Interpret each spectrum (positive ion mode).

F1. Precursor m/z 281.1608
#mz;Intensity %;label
281.161;100.0;C13H21N4O3+ precursor
150.128;46.9;C10H16N+
70.066;46.8;C4H8N+
209.176;42.8;C11H21N4+ (C2O3 lost)
114.103;41.7;C5H12N3+
192.150;25.3;C11H18N3+ (C2H3NO3 lost)
193.134;23.5;C11H17N2O+ (C2H4N2O2 lost)
72.081;19.4;C4H10N+
175.123;15.4;C11H15N2+
253.166;15.3;C12H21N4O2+ (CO lost)
112.087;13.0;C5H10N3+
86.097;11.5;C5H12N+
84.081;10.1;C5H10N+
174.969;9.4;
235.155;8.3;
264.134;8.1;C13H18N3O3+ (NH3 lost)
96.081;8.1;C6H10N+
133.076;7.9;C8H9N2+
Result: Ion C13H21N4O3+; neutral C13H20N4O3, RDBE 6; structure open. RT 204 s.

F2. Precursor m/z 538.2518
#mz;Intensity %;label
120.081;100.0;C8H10N+
233.165;52.6;C14H21N2O+
86.097;40.1;C5H12N+
261.160;24.9;C15H21N2O2+
260.089;10.8;C9H14N3O6+
106.050;9.7;C3H8NO3+
127.050;8.5;C5H7N2O2+
173.056;6.3;C6H9N2O4+
318.182;4.8;C17H24N3O3+
286.140;3.5;
143.118;2.9;
458.691;2.9;
106.956;2.8;
66.056;2.4;
Result: C24H36N5O9+; most likely C24H35N5O9 as [M+H]+. No structure assigned. Class: Polypeptides. RT 208 s.

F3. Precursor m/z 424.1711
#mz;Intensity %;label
120.081;100.0;C8H10N+
166.086;85.9;C9H12NO2+
295.129;27.2;C14H19N2O5+
186.092;17.4;C12H12NO+
84.045;17.0;C4H6NO+
130.050;13.6;C5H8NO3+
232.097;12.5;C13H14NO3+
278.103;10.0;C14H16NO5+
102.055;5.3;C4H8NO2+
241.082;4.0;C10H13N2O5+
86.096;3.6;
168.065;3.6;
149.060;3.4;
131.049;3.1;
136.076;2.9;
424.173;2.3;C19H26N3O8+ precursor
242.066;2.2;
247.108;2.1;
Result: C19H26N3O8+; most likely C19H25N3O8 as [M+H]+. No structure assigned. Class: Carboxylic acids and derivatives. RT 212 s.
Possible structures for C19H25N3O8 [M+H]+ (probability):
0.17 NC(CCC(=O)NC(CCC(=O)NC(Cc1ccccc1)C(=O)O)C(=O)O)C(=O)O (in silico)
0.03 NC(CCC(=O)NC(CCC(=O)O)C(=O)NC(Cc1ccccc1)C(=O)O)C(=O)O (in silico)
0.80 not listed

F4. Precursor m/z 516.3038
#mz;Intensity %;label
173.129;100.0;C8H17N2O2+
284.161;65.0;C13H22N3O4+
201.124;53.4;C9H17N2O3+
116.071;41.2;C5H10NO2+
383.230;27.7;C18H31N4O5+
302.171;25.6;C13H24N3O5+
72.081;15.0;C4H10N+
74.061;11.4;C3H8NO+
215.140;8.3;C10H19N2O3+
155.118;7.0;C8H15N2O+
101.071;6.4;C4H9N2O+
355.234;6.1;C17H31N4O4+
183.113;6.1;C9H15N2O2+
129.103;4.7;C6H13N2O+
401.238;4.7;
70.066;4.1;C4H8N+
86.097;3.7;
258.145;3.6;
Result: C23H42N5O8+; most likely C23H41N5O8 as [M+H]+. No structure assigned. RT 215 s.
Possible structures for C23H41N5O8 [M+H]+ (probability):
0.17 CC(C)C(NC(=O)C(N)C(C)O)C(=O)NC(C(=O)NC(C(=O)N1CCCC1C(=O)O)C(C)C)C(C)O (in silico)
0.83 not listed

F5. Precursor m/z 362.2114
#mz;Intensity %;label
217.137;100.0;C10H21N2OS+
172.116;47.0;C9H18NS+
86.097;31.4;C5H12N+
104.053;30.5;C4H10NS+
245.132;26.9;C11H21N2O2S+
56.050;7.9;C3H6N+
231.171;7.4;C11H23N2O3+
169.133;7.0;C9H17N2O+
71.086;3.2;
61.011;2.3;
118.086;2.1;
Result: C16H32N3O4S+; most likely C16H31N3O4S as [M+H]+. No structure assigned. Class: Carboxylic acids and derivatives. RT 216 s.

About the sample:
Instrument: Q Exactive
Material: Onions
Extract: methanol-water 1:1
Method: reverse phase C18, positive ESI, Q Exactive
Dataset: Burger ingredients common human diet
Repository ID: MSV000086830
